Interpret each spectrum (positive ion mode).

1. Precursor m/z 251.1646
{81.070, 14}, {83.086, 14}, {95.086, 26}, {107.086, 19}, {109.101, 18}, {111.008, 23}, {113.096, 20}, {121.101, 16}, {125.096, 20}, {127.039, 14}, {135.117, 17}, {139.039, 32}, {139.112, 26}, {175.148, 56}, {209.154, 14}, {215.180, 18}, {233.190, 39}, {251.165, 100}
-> Ion formula C15H23O3+; adduct and structure open. Estimated probability 0.99. RT = 3.7 min.
Structure candidates for C15H22O3 [M+H]+, most likely first: 6-dec-9-enyl-4-hydroxypyran-2-one, C=CCCCCCCCCc1cc(O)cc(=O)o1 (0.19) | not listed (0.81)
Peak formulas, by exact mass: 251.165: C15H23O3+ precursor | 209.154: C13H21O2+ (loss of C2H2O) | 175.148: C13H19+ (loss of C2H4O3) | 139.112: C9H15O+ | 139.039: C7H7O3+ | 135.117: C10H15+ | 127.039: C6H7O3+ | 125.096: C8H13O+ | 121.101: C9H13+ | 113.096: C7H13O+ | 111.008: C5H3O3+ | 109.101: C8H13+ | 107.086: C8H11+ | 95.086: C7H11+ | 83.086: C6H11+ | 81.070: C6H9+

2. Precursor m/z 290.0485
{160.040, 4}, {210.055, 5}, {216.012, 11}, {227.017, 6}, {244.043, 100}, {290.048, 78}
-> Likely formula C14H11NO4S ([M+H]+, ion C14H12NO4S+). Estimated probability 0.87. RT = 3.7 min.
Peak formulas, by exact mass: 290.048: C14H12NO4S+ precursor | 244.043: C13H10NO2S+ (loss of CH2O2) | 227.017: C13H7O2S+ (loss of CH5NO2) | 216.012: C11H6NO2S+ (loss of C3H6O2) | 210.055: C13H8NO2+ (loss of CH4O2S) | 160.040: C9H6NO2+

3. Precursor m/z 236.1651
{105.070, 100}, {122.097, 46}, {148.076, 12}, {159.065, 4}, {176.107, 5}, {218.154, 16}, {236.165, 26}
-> Likely formula C14H21NO2 ([M+H]+, ion C14H22NO2+). Estimated probability 0.99. RT = 3.8 min.
Structure candidates for C14H21NO2 [M+H]+, most likely first: CCCC(O)CC(=O)NCCc1ccccc1 (in silico) (0.14) | CC(C)C(O)CC(=O)NCCc1ccccc1 (in silico) (0.04) | CC(C)CC(O)C(=O)NCCc1ccccc1 (in silico) (0.03) | not listed (0.79)
Peak formulas, by exact mass: 236.165: C14H22NO2+ precursor | 218.154: C14H20NO+ (loss of H2O) | 176.107: C11H14NO+ (loss of C3H8O) | 148.076: C9H10NO+ (loss of C5H12O) | 122.097: C8H12N+ | 105.070: C8H9+

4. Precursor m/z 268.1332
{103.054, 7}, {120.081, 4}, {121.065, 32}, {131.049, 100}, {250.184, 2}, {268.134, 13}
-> Ion formula C17H18NO2+; adduct and structure open. Estimated probability 1.00. RT = 3.8 min.
Peak formulas, by exact mass: 268.134: C17H18NO2+ precursor | 131.049: C9H7O+ | 121.065: C8H9O+ | 103.054: C8H7+

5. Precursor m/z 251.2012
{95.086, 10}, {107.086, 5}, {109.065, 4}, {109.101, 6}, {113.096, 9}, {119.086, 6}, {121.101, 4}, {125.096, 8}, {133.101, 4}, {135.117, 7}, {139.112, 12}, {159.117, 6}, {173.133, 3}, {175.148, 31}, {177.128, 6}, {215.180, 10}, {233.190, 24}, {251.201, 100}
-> Likely formula C16H26O2 ([M+H]+, ion C16H27O2+). Estimated probability 0.76. RT = 3.8 min.
Peak formulas, by exact mass: 251.201: C16H27O2+ precursor | 233.190: C16H25O+ (loss of H2O) | 215.180: C16H23+ (loss of 2 H2O) | 177.128: C12H17O+ (loss of C4H10O) | 175.148: C13H19+ (loss of C3H8O2) | 173.133: C13H17+ (loss of C3H10O2) | 139.112: C9H15O+ | 135.117: C10H15+ | 133.101: C10H13+ | 125.096: C8H13O+ | 121.101: C9H13+ | 119.086: C9H11+ | 113.096: C7H13O+ | 109.101: C8H13+ | 109.065: C7H9O+ | 107.086: C8H11+ | 95.086: C7H11+

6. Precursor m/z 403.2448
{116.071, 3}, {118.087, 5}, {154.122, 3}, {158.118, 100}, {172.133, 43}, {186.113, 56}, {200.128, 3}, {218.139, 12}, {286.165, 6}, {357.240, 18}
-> Likely formula C19H34N2O7 ([M+H]+, ion C19H35N2O7+). Estimated probability 0.75. RT = 3.8 min.
Peak formulas, by exact mass: 357.240: C18H33N2O5+ (loss of CH2O2) | 286.165: C14H24NO5+ | 218.139: C10H20NO4+ | 186.113: C9H16NO3+ | 172.133: C9H18NO2+ | 158.118: C8H16NO2+ | 118.087: C5H12NO2+

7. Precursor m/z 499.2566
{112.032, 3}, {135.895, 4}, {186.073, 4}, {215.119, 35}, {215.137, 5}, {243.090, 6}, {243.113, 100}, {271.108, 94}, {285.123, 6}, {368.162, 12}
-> Likely formula C26H34N4O6 ([M+H]+, ion C26H35N4O6+). Estimated probability 0.98. RT = 3.8 min.
Peak formulas, by exact mass: 368.162: C20H22N3O4+ | 285.123: C16H17N2O3+ | 271.108: C15H15N2O3+ | 243.113: C14H15N2O2+ | 215.119: C13H15N2O+

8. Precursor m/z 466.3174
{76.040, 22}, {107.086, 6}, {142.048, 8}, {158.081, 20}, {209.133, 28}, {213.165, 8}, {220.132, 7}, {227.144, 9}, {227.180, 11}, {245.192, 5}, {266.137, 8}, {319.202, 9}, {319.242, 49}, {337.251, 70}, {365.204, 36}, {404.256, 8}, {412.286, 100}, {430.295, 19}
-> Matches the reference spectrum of glycocholic acid. Formula C26H43NO6, ion [M+H]+, structure CC(CCC(=O)NCC(=O)O)C1CCC2C3C(O)CC4CC(O)CCC4(C)C3CC(O)C12C. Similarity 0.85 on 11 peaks. RT = 3.8 min.
Peak formulas, by exact mass: 430.295: C26H40NO4+ (loss of 2 H2O) | 412.286: C26H38NO3+ (loss of 3 H2O) | 337.251: C24H33O+ | 319.242: C24H31+ | 227.180: C17H23+ | 227.144: C16H19O+ | 213.165: C16H21+ | 209.133: C16H17+ | 158.081: C7H12NO3+ (*C(C)CCC(=O)NCC(=O)O) | 76.040: C2H6NO2+

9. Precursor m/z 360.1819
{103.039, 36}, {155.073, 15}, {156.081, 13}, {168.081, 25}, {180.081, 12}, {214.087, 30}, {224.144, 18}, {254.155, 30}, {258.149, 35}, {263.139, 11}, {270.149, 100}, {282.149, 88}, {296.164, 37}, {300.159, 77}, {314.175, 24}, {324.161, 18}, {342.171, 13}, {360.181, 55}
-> Likely formula C20H25NO5 ([M+H]+, ion C20H26NO5+). Estimated probability 0.98. RT = 3.8 min.
Peak formulas, by exact mass: 360.181: C20H26NO5+ precursor | 342.171: C20H24NO4+ (loss of H2O) | 324.161: C20H22NO3+ (loss of 2 H2O) | 314.175: C19H24NO3+ (loss of CH2O2) | 300.159: C18H22NO3+ (loss of C2H4O2) | 296.164: C19H22NO2+ (loss of CH2O2 + H2O) | 282.149: C18H20NO2+ (loss of C2H6O3) | 270.149: C17H20NO2+ (loss of C3H6O3) | 258.149: C16H20NO2+ | 254.155: C17H20NO+ | 224.144: C16H18N+ | 214.087: C13H12NO2+ | 180.081: C13H10N+ | 168.081: C12H10N+ | 156.081: C11H10N+ | 155.073: C11H9N+• | 103.039: C4H7O3+

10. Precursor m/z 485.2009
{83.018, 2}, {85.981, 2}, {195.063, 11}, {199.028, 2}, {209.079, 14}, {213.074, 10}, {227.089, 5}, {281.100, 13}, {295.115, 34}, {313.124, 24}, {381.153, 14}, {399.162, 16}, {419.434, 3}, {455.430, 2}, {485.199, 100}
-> Likely formula C21H34O11 ([M+Na]+, ion C21H34NaO11+). Likely class: Carboxylic acids and derivatives. Estimated probability 0.99. RT = 3.9 min.
Structure candidates for C21H34O11 [M+Na]+, most likely first: COC(=O)CC(C)OC(=O)CC(C)OC(=O)CC(C)OC(=O)CC(C)OC(=O)CC(C)O (in silico) (0.20) | not listed (0.80)
Peak formulas, by exact mass: 485.199: C21H34NaO11+ precursor | 399.162: C17H28NaO9+ (loss of C4H6O2) | 295.115: C13H20NaO6+ | 281.100: C12H18NaO6+ | 227.089: C9H16NaO5+ | 213.074: C8H14NaO5+ | 209.079: C9H14NaO4+ | 195.063: C8H12NaO4+

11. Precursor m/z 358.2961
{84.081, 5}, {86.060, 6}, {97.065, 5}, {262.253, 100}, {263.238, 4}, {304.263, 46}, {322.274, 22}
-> Ion formula C20H40NO4+; adduct and structure open. Estimated probability 0.99. RT = 3.9 min.
Peak formulas, by exact mass: 322.274: C20H36NO2+ (loss of 2 H2O) | 304.263: C20H34NO+ (loss of 3 H2O) | 262.253: C18H32N+ (loss of C2H8O4) | 97.065: C6H9O+ | 86.060: C4H8NO+ | 84.081: C5H10N+

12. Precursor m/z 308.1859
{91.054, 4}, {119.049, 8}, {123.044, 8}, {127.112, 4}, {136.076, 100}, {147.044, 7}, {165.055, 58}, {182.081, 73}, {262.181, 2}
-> Level 2: Tyr-C8:0 | C17H25NO4 | [M+H]+ | CCCCCCCC(=O)NC(Cc1ccc(O)cc1)C(=O)O. RT = 3.9 min.
Peak formulas, by exact mass: 262.181: C16H24NO2+ (loss of CH2O2) | 182.081: C9H12NO3+ (*NC(Cc1ccc(O)cc1)C(=O)O) | 165.055: C9H9O3+ (*C(Cc1ccc(O)cc1)C(=O)O) | 147.044: C9H7O2+ | 136.076: C8H10NO+ tyrosine immonium | 127.112: C8H15O+ (*C(=O)CCCCCCC) | 123.044: C7H7O2+ | 119.049: C8H7O+ | 91.054: C7H7+ benzyl/tropylium

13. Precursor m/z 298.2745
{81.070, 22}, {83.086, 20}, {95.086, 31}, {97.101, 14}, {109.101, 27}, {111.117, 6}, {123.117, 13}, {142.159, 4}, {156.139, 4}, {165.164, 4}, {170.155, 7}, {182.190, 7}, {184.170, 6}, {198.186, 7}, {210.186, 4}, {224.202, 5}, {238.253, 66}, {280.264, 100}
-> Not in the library, but it fragments like N-(10-hydroxy-10-methylundecyl)acetamide (CC(=O)NCCCCCCCCCC(C)(C)O) offset by +54.0470 = +C4H6. Formula C18H35NO2, [M+H]+. The formula is firmer than the structure. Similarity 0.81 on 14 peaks. RT = 3.9 min.
Peak formulas, by exact mass: 280.264: C18H34NO+ (loss of H2O) | 238.253: C16H32N+ (loss of C2H4O2) | 224.202: C14H26NO+ (loss of C4H10O) | 210.186: C13H24NO+ (loss of C5H12O) | 184.170: C11H22NO+ | 182.190: C12H24N+ | 170.155: C10H20NO+ | 165.164: C12H21+ | 156.139: C9H18NO+ | 142.159: C9H20N+ | 123.117: C9H15+ | 111.117: C8H15+ | 109.101: C8H13+ | 97.101: C7H13+ | 95.086: C7H11+ | 83.086: C6H11+

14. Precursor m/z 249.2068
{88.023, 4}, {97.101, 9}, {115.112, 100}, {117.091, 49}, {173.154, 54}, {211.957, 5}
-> Likely formula C13H28O4 ([M+H]+, ion C13H29O4+). Estimated probability 0.99. RT = 3.9 min.
Structure candidates for C13H28O4 [M+H]+, most likely first: Tri(propylene glycol) butyl ether, CCCCOCC(C)OCC(C)OCC(C)O (0.30) | 2-[2-(2-butoxypropoxy)propoxy]propan-1-ol, CCCCOC(C)COC(C)COC(C)CO (0.08) | 1-[1-(2-butoxypropoxy)propan-2-yloxy]propan-2-ol, CCCCOC(C)COCC(C)OCC(C)O (0.04) | not listed (0.58)
Peak formulas, by exact mass: 173.154: C10H21O2+ (loss of C3H8O2) | 117.091: C6H13O2+ | 115.112: C7H15O+ | 97.101: C7H13+

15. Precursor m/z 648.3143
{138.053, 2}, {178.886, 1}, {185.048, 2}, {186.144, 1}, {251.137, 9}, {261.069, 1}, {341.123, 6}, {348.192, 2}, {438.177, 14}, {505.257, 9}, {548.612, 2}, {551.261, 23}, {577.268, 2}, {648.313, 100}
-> Likely formula C31H43N7O7 ([M+Na]+, ion C31H43N7NaO7+). Likely class: Polypeptides. Estimated probability 0.95. RT = 3.9 min.
Peak formulas, by exact mass: 648.313: C31H43N7NaO7+ precursor | 251.137: C11H20N2NaO3+

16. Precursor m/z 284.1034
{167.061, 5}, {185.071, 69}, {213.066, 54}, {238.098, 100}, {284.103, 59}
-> Likely formula C15H13N3O3 ([M+H]+, ion C15H14N3O3+). Estimated probability 1.00. RT = 4.0 min.
Structure candidates for C15H13N3O3 [M+H]+, most likely first: 2-(9H-pyrido[3,4-b]indole-3-carbonylamino)propanoic acid, CC(NC(=O)c1cc2c(cn1)[nH]c1ccccc12)C(=O)O (0.29) | CC(NC(=O)c1nccc2c1[nH]c1ccccc12)C(=O)O (in silico) (0.15) | not listed (0.56)
Peak formulas, by exact mass: 284.103: C15H14N3O3+ precursor | 238.098: C14H12N3O+ (loss of CH2O2) | 213.066: C12H9N2O2+ (loss of C3H5NO) | 185.071: C11H9N2O+ (loss of C4H5NO2) | 167.061: C11H7N2+

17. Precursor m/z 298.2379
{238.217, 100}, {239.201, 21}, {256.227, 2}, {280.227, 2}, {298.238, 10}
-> Likely formula C17H31NO3 ([M+H]+, ion C17H32NO3+). Estimated probability 0.74. RT = 4.0 min.
Peak formulas, by exact mass: 298.238: C17H32NO3+ precursor | 239.201: C15H27O2+ (loss of C2H5NO) | 238.217: C15H28NO+ (loss of C2H4O2)

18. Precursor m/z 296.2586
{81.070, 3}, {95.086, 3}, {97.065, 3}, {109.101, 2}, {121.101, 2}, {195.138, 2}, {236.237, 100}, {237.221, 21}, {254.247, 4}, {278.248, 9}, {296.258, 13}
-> Ion formula C18H34NO2+; adduct and structure open. Estimated probability 1.00. RT = 4.1 min.
Peak formulas, by exact mass: 296.258: C18H34NO2+ precursor | 278.248: C18H32NO+ (loss of H2O) | 237.221: C16H29O+ (loss of C2H5NO) | 236.237: C16H30N+ (loss of C2H4O2)

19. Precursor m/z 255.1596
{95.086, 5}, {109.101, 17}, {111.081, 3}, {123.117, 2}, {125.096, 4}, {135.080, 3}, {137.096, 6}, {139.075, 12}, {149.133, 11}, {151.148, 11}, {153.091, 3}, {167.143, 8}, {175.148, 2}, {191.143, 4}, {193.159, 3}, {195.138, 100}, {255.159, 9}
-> Ion formula C14H23O4+; adduct and structure open. Estimated probability 0.99. RT = 4.2 min.
Peak formulas, by exact mass: 255.159: C14H23O4+ precursor | 195.138: C12H19O2+ (loss of C2H4O2) | 167.143: C11H19O+ (loss of C3H4O3) | 151.148: C11H19+ | 149.133: C11H17+ | 139.075: C8H11O2+ | 137.096: C9H13O+ | 125.096: C8H13O+ | 109.101: C8H13+ | 95.086: C7H11+

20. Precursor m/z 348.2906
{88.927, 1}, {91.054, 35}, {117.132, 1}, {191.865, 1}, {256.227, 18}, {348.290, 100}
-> Ion formula C22H38NO2+; adduct and structure open. Estimated probability 0.99. RT = 4.2 min.
Peak formulas, by exact mass: 348.290: C22H38NO2+ precursor | 256.227: C15H30NO2+ (loss of C7H8) | 91.054: C7H7+

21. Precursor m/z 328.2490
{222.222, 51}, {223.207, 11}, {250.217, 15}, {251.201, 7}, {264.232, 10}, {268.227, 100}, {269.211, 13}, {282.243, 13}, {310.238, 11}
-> Likely formula C18H33NO4 ([M+H]+, ion C18H34NO4+). Estimated probability 0.88. RT = 4.2 min.
Peak formulas, by exact mass: 310.238: C18H32NO3+ (loss of H2O) | 282.243: C17H32NO2+ (loss of CH2O2) | 269.211: C16H29O3+ (loss of C2H5NO) | 268.227: C16H30NO2+ (loss of C2H4O2) | 264.232: C17H30NO+ (loss of CH2O2 + H2O) | 251.201: C16H27O2+ (loss of C2H7NO2) | 250.217: C16H28NO+ (loss of C2H6O3) | 223.207: C15H27O+ | 222.222: C15H28N+

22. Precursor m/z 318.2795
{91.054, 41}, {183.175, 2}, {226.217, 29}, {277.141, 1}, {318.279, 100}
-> Ion formula C21H36NO+; adduct and structure open. Estimated probability 1.00. RT = 4.2 min.
Peak formulas, by exact mass: 318.279: C21H36NO+ precursor | 226.217: C14H28NO+ (loss of C7H8) | 183.175: C12H23O+ | 91.054: C7H7+

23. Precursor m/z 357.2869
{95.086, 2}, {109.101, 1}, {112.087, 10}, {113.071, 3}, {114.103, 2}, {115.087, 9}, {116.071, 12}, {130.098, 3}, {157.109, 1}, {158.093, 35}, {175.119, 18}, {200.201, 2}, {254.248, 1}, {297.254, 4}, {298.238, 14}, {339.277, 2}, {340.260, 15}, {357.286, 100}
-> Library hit: Arg-C12:0; C18H36N4O3; [M+H]+; CCCCCCCCCCCC(=O)NC(CCCN=C(N)N)C(=O)O. The spectrum does not place double bonds or branches. RT = 4.2 min.
Peak formulas, by exact mass: 357.286: C18H37N4O3+ precursor | 340.260: C18H34N3O3+ (loss of NH3) | 339.277: C18H35N4O2+ (loss of H2O) | 298.238: C17H32NO3+ (loss of CH5N3) | 297.254: C17H33N2O2+ (loss of CH4N2O) | 254.248: C16H32NO+ | 200.201: C12H26NO+ | 175.119: C6H15N4O2+ | 158.093: C6H12N3O2+ | 157.109: C6H13N4O+ | 130.098: C5H12N3O+ | 116.071: C5H10NO2+ | 115.087: C5H11N2O+ | 114.103: C5H12N3+ | 113.071: C5H9N2O+ | 112.087: C5H10N3+ | 109.101: C8H13+ | 95.086: C7H11+

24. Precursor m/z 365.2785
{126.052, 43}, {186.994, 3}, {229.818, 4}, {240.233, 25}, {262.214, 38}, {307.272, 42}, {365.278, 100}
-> [M+Na]+ of C19H38N2O3: Lauramidopropyl betaine, CCCCCCCCCCCC(=O)NCCC[N+](C)(C)CC(=O)[O-], or an isomer much like it. Estimated probability 0.94. RT = 4.2 min.
Structure candidates for C19H38N2O3 [M+Na]+, most likely first: Lauramidopropyl betaine, CCCCCCCCCCCC(=O)NCCC[N+](C)(C)CC(=O)[O-] (0.94) | not listed (0.06)
Peak formulas, by exact mass: 365.278: C19H38N2NaO3+ precursor | 307.272: C17H36N2NaO+ (loss of C2H2O2) | 262.214: C15H29NNaO+ | 240.233: C15H30NO+ | 126.052: C4H9NNaO2+

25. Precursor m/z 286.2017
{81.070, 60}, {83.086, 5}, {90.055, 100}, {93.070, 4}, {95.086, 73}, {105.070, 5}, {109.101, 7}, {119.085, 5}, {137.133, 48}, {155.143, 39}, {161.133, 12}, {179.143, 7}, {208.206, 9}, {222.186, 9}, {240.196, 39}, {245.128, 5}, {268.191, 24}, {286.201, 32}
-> Ion formula C15H28NO4+; adduct and structure open. Likely class: Carboxylic acids and derivatives. Estimated probability 1.00. RT = 4.3 min.
Peak formulas, by exact mass: 286.201: C15H28NO4+ precursor | 268.191: C15H26NO3+ (loss of H2O) | 240.196: C14H26NO2+ (loss of CH2O2) | 222.186: C14H24NO+ (loss of CH2O2 + H2O) | 208.206: C14H26N+ (loss of CH2O4) | 179.143: C12H19O+ | 161.133: C12H17+ | 155.143: C10H19O+ | 137.133: C10H17+ | 119.085: C9H11+ | 109.101: C8H13+ | 105.070: C8H9+ | 95.086: C7H11+ | 93.070: C7H9+ | 90.055: C3H8NO2+ | 83.086: C6H11+ | 81.070: C6H9+

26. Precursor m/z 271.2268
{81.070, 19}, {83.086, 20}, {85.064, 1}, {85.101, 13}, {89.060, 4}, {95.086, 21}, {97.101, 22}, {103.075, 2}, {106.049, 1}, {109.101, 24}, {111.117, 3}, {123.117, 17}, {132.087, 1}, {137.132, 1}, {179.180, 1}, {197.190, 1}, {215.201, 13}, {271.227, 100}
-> Ion formula C16H31O3+; adduct and structure open. Estimated probability 0.99. RT = 4.4 min.
Peak formulas, by exact mass: 271.227: C16H31O3+ precursor | 215.201: C13H27O2+ (loss of C3H4O) | 137.132: C10H17+ | 123.117: C9H15+ | 111.117: C8H15+ | 109.101: C8H13+ | 103.075: C5H11O2+ | 97.101: C7H13+ | 95.086: C7H11+ | 85.101: C6H13+ | 83.086: C6H11+ | 81.070: C6H9+

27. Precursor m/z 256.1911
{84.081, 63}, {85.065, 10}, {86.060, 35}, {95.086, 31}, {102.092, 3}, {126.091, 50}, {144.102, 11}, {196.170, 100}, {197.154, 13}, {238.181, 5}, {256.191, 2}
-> Likely formula C14H25NO3 ([M+H]+, ion C14H26NO3+). Estimated probability 0.74. RT = 4.5 min.
Peak formulas, by exact mass: 256.191: C14H26NO3+ precursor | 238.181: C14H24NO2+ (loss of H2O) | 197.154: C12H21O2+ (loss of C2H5NO) | 196.170: C12H22NO+ (loss of C2H4O2) | 144.102: C7H14NO2+ | 126.091: C7H12NO+ | 95.086: C7H11+ | 86.060: C4H8NO+ | 85.065: C5H9O+ | 84.081: C5H10N+

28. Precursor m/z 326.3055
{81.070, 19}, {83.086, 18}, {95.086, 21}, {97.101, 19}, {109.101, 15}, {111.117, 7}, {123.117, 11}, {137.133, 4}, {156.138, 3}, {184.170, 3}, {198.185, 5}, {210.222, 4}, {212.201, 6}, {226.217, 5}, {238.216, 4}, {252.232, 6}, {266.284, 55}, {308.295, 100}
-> Ion formula C20H40NO2+; adduct and structure open. Estimated probability 1.00. RT = 4.5 min.
Peak formulas, by exact mass: 308.295: C20H38NO+ (loss of H2O) | 266.284: C18H36N+ (loss of C2H4O2) | 252.232: C16H30NO+ (loss of C4H10O) | 238.216: C15H28NO+ (loss of C5H12O) | 226.217: C14H28NO+ | 212.201: C13H26NO+ | 210.222: C14H28N+ | 198.185: C12H24NO+ | 123.117: C9H15+ | 111.117: C8H15+ | 109.101: C8H13+ | 97.101: C7H13+ | 95.086: C7H11+ | 83.086: C6H11+ | 81.070: C6H9+

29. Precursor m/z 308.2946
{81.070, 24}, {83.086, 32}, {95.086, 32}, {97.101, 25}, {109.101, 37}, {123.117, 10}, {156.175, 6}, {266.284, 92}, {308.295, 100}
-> Ion formula C20H38NO+; adduct and structure open. Estimated probability 0.99. RT = 4.5 min.
Peak formulas, by exact mass: 308.295: C20H38NO+ precursor | 266.284: C18H36N+ (loss of C2H2O) | 156.175: C10H22N+ | 123.117: C9H15+ | 109.101: C8H13+ | 97.101: C7H13+ | 95.086: C7H11+ | 83.086: C6H11+ | 81.070: C6H9+

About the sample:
Species: Bacillus cereus
Mass spectrometer: Q Exactive
Preparation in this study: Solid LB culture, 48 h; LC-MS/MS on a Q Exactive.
Genotype: eps mutant
Time: 48 h
Strain: AH187
Medium: LB agar
Data set: Baccereus
